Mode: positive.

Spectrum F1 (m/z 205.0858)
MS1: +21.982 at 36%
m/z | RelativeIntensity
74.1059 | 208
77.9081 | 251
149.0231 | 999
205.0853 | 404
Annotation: The ion is C12H13O3+. Estimated probability 0.92. RT = 1.9 min CE 21.
Peak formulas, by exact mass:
  m/z 149.0231 C8H5O3+ loss of C4H8
  m/z 205.0853 precursor

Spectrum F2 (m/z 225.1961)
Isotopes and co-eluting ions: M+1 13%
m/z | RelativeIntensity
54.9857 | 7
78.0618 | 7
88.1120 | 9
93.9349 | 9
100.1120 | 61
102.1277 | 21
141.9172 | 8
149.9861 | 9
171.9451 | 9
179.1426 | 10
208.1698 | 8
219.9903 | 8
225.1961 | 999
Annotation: The ion is C13H25N2O+. Estimated probability 0.94. RT = 2.0 min CE 21.
Peak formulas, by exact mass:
  m/z 88.1120 C5H14N+
  m/z 100.1120 C6H14N+
  m/z 102.1277 C6H16N+
  m/z 179.1426 C12H19O+ loss of CH6N2
  m/z 208.1698 C13H22NO+ loss of NH3
  m/z 225.1961 precursor
Chance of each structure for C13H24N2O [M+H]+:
  Dicyclohexylurea, O=C(NC1CCCCC1)NC1CCCCC1, p=0.39
  not listed, p=0.61

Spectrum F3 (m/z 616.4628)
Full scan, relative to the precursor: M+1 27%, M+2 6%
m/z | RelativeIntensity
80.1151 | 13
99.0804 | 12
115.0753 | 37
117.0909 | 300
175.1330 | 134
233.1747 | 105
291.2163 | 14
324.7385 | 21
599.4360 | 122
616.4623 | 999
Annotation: PPG (10), CC(O)COC(C)COC(C)COC(C)COC(C)COC(C)COC(C)COC(C)COC(C)COC(C)CO or a close isomer (C30H62O11, [M+NH4]+). Likely class: Organooxygen compounds. Estimated probability 0.92. RT = 2.2 min CE 21.
Peak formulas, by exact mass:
  m/z 99.0804 C6H11O+
  m/z 115.0753 C6H11O2+
  m/z 117.0909 C6H13O2+
  m/z 175.1330 C9H19O3+
  m/z 233.1747 C12H25O4+
  m/z 291.2163 C15H31O5+
  m/z 599.4360 C30H63O11+ loss of NH3
  m/z 616.4623 precursor
Chance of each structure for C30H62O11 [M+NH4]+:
  PPG (10), CC(O)COC(C)COC(C)COC(C)COC(C)COC(C)COC(C)COC(C)COC(C)COC(C)CO, p=0.47
  CC(O)COC(C)COC(C)COC(C)COC(C)COCC(C)OCC(C)OCC(C)OCC(C)OCC(C)O, p=0.10
  not listed, p=0.43

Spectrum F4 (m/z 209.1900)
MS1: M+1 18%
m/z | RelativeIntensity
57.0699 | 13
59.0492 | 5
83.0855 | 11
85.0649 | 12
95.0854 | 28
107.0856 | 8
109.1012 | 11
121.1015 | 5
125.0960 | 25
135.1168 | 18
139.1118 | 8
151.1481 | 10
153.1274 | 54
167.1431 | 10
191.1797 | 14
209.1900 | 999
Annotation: The ion is C14H25O+. Estimated probability 1.00. RT = 2.3 min CE 21.
Peak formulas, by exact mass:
  m/z 57.0699 C4H9+
  m/z 59.0492 C3H7O+
  m/z 83.0855 C6H11+
  m/z 85.0649 C5H9O+
  m/z 95.0854 C7H11+
  m/z 107.0856 C8H11+
  m/z 109.1012 C8H13+
  m/z 121.1015 C9H13+ loss of C5H12O
  m/z 125.0960 C8H13O+ loss of C6H12
  m/z 135.1168 C10H15+ loss of C4H10O
  m/z 139.1118 C9H15O+ loss of C5H10
  m/z 151.1481 C11H19+ loss of C3H6O
  m/z 153.1274 C10H17O+ loss of C4H8
  m/z 167.1431 C11H19O+ loss of C3H6
  m/z 191.1797 C14H23+ loss of H2O
  m/z 209.1900 precursor
Chance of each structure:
  2,4,7,9-Tetramethyl-5-decyne-4,7-diol, CC(C)CC(C)(O)C#CC(C)(O)CC(C)C as [M+H-H2O]+, p=0.30
  1,3a,7,7,7a-pentamethyl-3,4,5,6-tetrahydro-1H-inden-2-one, CC1C(=O)CC2(C)CCCC(C)(C)C12C as [M+H]+, p=0.06
  2-hexyl-4,4-dimethylcyclohex-2-en-1-one, CCCCCCC1=CC(C)(C)CCC1=O as [M+H]+, p=0.03
  3-hexyl-5,5-dimethylcyclohex-2-en-1-one, CCCCCCC1=CC(=O)CC(C)(C)C1 as [M+H]+, p=0.03
  not listed, p=0.58

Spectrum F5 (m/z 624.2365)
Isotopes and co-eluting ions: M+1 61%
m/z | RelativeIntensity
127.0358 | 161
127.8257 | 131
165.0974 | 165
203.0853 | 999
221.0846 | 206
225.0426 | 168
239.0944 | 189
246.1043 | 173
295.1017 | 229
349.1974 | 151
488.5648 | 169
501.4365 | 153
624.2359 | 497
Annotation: Ion C33H31FN7O5+; neutral C33H30FN7O5, RDBE 22; structure open. RT = 2.5 min CE 21.
Peak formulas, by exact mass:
  m/z 165.0974 C4H13N4O3+
  m/z 203.0853 C16H11+
  m/z 221.0846 C12H12FNO2+•
  m/z 225.0426 C8H6FN4O3+
  m/z 239.0944 C10H12FN4O2+
  m/z 246.1043 C13H13FN3O+
  m/z 295.1017 C10H13N7O4+•
  m/z 624.2359 precursor

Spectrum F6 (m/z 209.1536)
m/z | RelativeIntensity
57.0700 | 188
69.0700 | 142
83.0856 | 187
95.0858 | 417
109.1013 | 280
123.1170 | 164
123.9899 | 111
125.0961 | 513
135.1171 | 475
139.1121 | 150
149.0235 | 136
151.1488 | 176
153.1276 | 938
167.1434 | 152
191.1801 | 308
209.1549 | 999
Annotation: The ion is C13H21O2+. Estimated probability 0.99. RT = 2.6 min CE 21.
Peak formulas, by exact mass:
  m/z 57.0700 C4H9+
  m/z 69.0700 C5H9+
  m/z 83.0856 C6H11+
  m/z 95.0858 C7H11+
  m/z 109.1013 C8H13+
  m/z 123.1170 C9H15+ loss of C4H6O2
  m/z 125.0961 C8H13O+ loss of C5H8O
  m/z 135.1171 C10H15+ loss of C3H6O2
  m/z 139.1121 C9H15O+ loss of C4H6O
  m/z 151.1488 C11H19+ loss of C2H2O2
  m/z 153.1276 C10H17O+ loss of C3H4O
  m/z 167.1434 C11H19O+ loss of C2H2O
  m/z 209.1549 precursor

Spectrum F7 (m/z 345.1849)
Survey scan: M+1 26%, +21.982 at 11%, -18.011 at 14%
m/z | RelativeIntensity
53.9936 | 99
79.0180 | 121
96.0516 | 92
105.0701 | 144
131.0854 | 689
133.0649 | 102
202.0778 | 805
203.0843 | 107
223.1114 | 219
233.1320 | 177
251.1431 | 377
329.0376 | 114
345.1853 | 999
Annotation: The ion is C24H25O2+. Estimated probability 0.98. RT = 3.2 min CE 21.
Peak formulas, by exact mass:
  m/z 79.0180 C5H3O+
  m/z 105.0701 C8H9+
  m/z 131.0854 C10H11+
  m/z 133.0649 C9H9O+
  m/z 202.0778 C16H10+•
  m/z 223.1114 C16H15O+
  m/z 233.1320 C18H17+
  m/z 251.1431 C18H19O+ loss of C6H6O
  m/z 345.1853 precursor

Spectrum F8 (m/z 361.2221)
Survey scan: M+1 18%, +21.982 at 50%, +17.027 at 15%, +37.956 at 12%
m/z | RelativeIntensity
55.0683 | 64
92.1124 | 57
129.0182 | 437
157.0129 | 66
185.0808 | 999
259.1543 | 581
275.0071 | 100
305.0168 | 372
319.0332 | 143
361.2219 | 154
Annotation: Tributyl citrate, CCCCOC(=O)CC(O)(CC(=O)OCCCC)C(=O)OCCCC or a close isomer (C18H32O7, [M+H]+). Estimated probability 0.92. RT = 3.2 min CE 21.
Peak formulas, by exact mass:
  m/z 129.0182 C5H5O4+
  m/z 157.0129 C6H5O5+
  m/z 185.0808 C9H13O4+
  m/z 259.1543 C13H23O5+
  m/z 361.2219 precursor
Chance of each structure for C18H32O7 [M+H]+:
  Tributyl citrate, CCCCOC(=O)CC(O)(CC(=O)OCCCC)C(=O)OCCCC, p=0.48
  tris(2-methylpropyl) 2-hydroxypropane-1,2,3-tricarboxylate, CC(C)COC(=O)CC(O)(CC(=O)OCC(C)C)C(=O)OCC(C)C, p=0.14
  dibutyl 2-(1-butylperoxyethenyl)-2-hydroxybutanedioate, C=C(OOCCCC)C(O)(CC(=O)OCCCC)C(=O)OCCCC, p=0.05
  tributyl 1-hydroxypropane-1,2,3-tricarboxylate, CCCCOC(=O)CC(C(=O)OCCCC)C(O)C(=O)OCCCC, p=0.04
  CCCCOC(=O)CC(O)(CC(=O)OCC(C)C)C(=O)OCCCC, p=0.03
  not listed, p=0.26

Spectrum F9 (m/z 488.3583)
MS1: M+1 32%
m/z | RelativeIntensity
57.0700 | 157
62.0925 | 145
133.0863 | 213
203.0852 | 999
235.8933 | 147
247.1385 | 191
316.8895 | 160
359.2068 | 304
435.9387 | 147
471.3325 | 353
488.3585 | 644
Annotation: Ion formula probably C26H50NO7+. Estimated probability 0.60. RT = 3.3 min CE 21.
Peak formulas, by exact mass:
  m/z 57.0700 C4H9+
  m/z 203.0852 C16H11+
  m/z 359.2068 C18H31O7+
  m/z 471.3325 C26H47O7+ loss of NH3
  m/z 488.3585 precursor
Chance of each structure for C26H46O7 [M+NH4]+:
  CC(C)(C)CC(C)(C)c1ccc(OCCOCCOCCOCCOCCOCCO)cc1, p=0.22
  not listed, p=0.78

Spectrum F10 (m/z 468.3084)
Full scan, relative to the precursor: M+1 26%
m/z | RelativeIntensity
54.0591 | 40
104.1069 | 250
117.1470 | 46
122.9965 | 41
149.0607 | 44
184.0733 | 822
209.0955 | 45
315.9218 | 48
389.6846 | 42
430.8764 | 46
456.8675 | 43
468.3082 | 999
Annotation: Level 3: LPC 14:0 | C22H46NO7P | [M+H]+. Branching and the place of the chain on the backbone are not determined. RT = 3.5 min CE 21.
Peak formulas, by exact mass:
  m/z 104.1069 C5H14NO+
  m/z 184.0733 C5H15NO4P+
  m/z 209.0955 C15H13O+
  m/z 468.3082 precursor

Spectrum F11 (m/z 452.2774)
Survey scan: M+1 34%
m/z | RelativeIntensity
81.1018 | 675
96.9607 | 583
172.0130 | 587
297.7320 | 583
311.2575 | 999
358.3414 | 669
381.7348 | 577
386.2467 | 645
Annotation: Fragments are those of a lysophosphatidylethanolamine. Mass fits LPE 16:1, C21H42NO7P, as [M+H]+. RT = 3.7 min CE 21.
Peak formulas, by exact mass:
  m/z 311.2575 C19H35O3+

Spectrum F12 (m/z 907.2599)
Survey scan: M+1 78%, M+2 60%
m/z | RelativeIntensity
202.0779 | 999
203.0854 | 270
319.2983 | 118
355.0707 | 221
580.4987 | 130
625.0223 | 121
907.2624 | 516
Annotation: No annotation. RT = 3.9 min CE 21.

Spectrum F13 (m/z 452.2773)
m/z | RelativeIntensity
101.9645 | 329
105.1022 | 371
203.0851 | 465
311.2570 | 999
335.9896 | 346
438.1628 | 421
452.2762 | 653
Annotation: lysophosphatidylethanolamine; LPE 16:1; C21H42NO7P; [M+H]+. Double-bond position and branching are not determined. RT = 4.2 min CE 21.
Peak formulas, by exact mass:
  m/z 203.0851 C16H11+
  m/z 452.2762 precursor

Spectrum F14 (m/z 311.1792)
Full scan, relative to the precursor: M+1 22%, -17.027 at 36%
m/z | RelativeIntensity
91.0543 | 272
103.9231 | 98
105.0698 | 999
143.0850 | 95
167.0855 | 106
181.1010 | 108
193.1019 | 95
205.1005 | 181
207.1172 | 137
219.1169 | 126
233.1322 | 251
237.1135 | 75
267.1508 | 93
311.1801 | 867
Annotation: The ion is best explained as C24H23+. RT = 4.3 min CE 21.
Peak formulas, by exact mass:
  m/z 91.0543 C7H7+
  m/z 105.0698 C8H9+
  m/z 143.0850 C11H11+
  m/z 167.0855 C13H11+
  m/z 181.1010 C14H13+
  m/z 193.1019 C15H13+
  m/z 205.1005 C16H13+
  m/z 207.1172 C16H15+
  m/z 219.1169 C17H15+ loss of C7H8
  m/z 233.1322 C18H17+ loss of C6H6
  m/z 311.1801 precursor

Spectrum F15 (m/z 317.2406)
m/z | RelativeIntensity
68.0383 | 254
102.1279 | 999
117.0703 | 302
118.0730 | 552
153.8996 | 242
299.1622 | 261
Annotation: Unassigned. RT = 4.5 min CE 21.

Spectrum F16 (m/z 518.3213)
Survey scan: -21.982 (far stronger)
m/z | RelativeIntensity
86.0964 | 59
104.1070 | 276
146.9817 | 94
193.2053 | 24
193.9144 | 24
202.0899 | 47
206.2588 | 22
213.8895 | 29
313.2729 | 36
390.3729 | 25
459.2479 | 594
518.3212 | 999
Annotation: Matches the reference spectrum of LPC 16:0: C24H50NO7P, ion [M+Na]+. (lysophosphatidylcholine). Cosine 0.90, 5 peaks. RT = 4.5 min CE 21.
Peak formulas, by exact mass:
  m/z 86.0964 C5H12N+
  m/z 104.1070 C5H14NO+
  m/z 146.9817 C2H5NaO4P+
  m/z 313.2729 C19H37O3+
  m/z 459.2479 C21H41NaO7P+ loss of C3H9N
  m/z 518.3212 precursor

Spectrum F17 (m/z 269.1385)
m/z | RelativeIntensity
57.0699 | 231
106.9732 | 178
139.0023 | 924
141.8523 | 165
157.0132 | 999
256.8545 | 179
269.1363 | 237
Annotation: Likely formula C14H20O5 ([M+H]+, ion C14H21O5+). Likely class: Furans. Estimated probability 0.91. RT = 4.6 min CE 21.
Peak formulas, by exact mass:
  m/z 57.0699 C4H9+
  m/z 157.0132 C6H5O5+
  m/z 269.1363 precursor

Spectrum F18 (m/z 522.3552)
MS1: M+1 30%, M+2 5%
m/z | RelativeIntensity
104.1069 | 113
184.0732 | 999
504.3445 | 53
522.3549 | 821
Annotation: The ion is C26H53NO7P+. Likely class: Glycerophospholipids. Estimated probability 1.00. RT = 4.7 min CE 21.
Peak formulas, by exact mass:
  m/z 104.1069 C5H14NO+
  m/z 184.0732 C5H15NO4P+
  m/z 504.3445 C26H51NO6P+ loss of H2O
  m/z 522.3549 precursor

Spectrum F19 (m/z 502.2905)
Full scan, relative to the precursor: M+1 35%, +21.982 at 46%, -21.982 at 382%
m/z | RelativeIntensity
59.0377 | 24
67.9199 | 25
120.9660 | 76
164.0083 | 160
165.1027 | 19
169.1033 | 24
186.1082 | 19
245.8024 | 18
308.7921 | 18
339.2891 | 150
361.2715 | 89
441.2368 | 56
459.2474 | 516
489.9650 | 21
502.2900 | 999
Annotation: Level 3: C23H46NO7P | [M+Na]+ | LPE 18:1 or isomer. The chain is known only by its carbons and double bonds. Class: lysophosphatidylethanolamine. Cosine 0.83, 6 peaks. RT = 4.7 min CE 21.
Peak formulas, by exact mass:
  m/z 164.0083 C2H8NNaO4P+
  m/z 339.2891 C21H39O3+
  m/z 361.2715 C21H38NaO3+
  m/z 441.2368 C21H39NaO6P+ loss of C2H7NO
  m/z 459.2474 C21H41NaO7P+ loss of C2H5N
  m/z 502.2900 precursor

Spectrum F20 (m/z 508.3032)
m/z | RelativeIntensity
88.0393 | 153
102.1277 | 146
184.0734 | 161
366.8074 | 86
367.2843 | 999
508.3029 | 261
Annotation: The ion is C24H47NO8P+. Likely class: Glycerophospholipids. Estimated probability 0.99. RT = 4.7 min CE 21.
Peak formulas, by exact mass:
  m/z 88.0393 C3H6NO2+
  m/z 102.1277 C6H16N+
  m/z 184.0734 C5H15NO4P+
  m/z 367.2843 C22H39O4+
  m/z 508.3029 precursor

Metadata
Organism: Homo sapiens; human cytomegalovirus
Acquired on: Thermo Orbitrap Exploris 240
Sample: time: 72 hours post infection; strain: primary human foreskin fibroblasts (HFF); dose: 100 ug/mL; treatment: HCMV infection with phosphonoacetic acid; method: positive mode, reversed phase C18; material: cultured primary fibroblast cells
Dataset: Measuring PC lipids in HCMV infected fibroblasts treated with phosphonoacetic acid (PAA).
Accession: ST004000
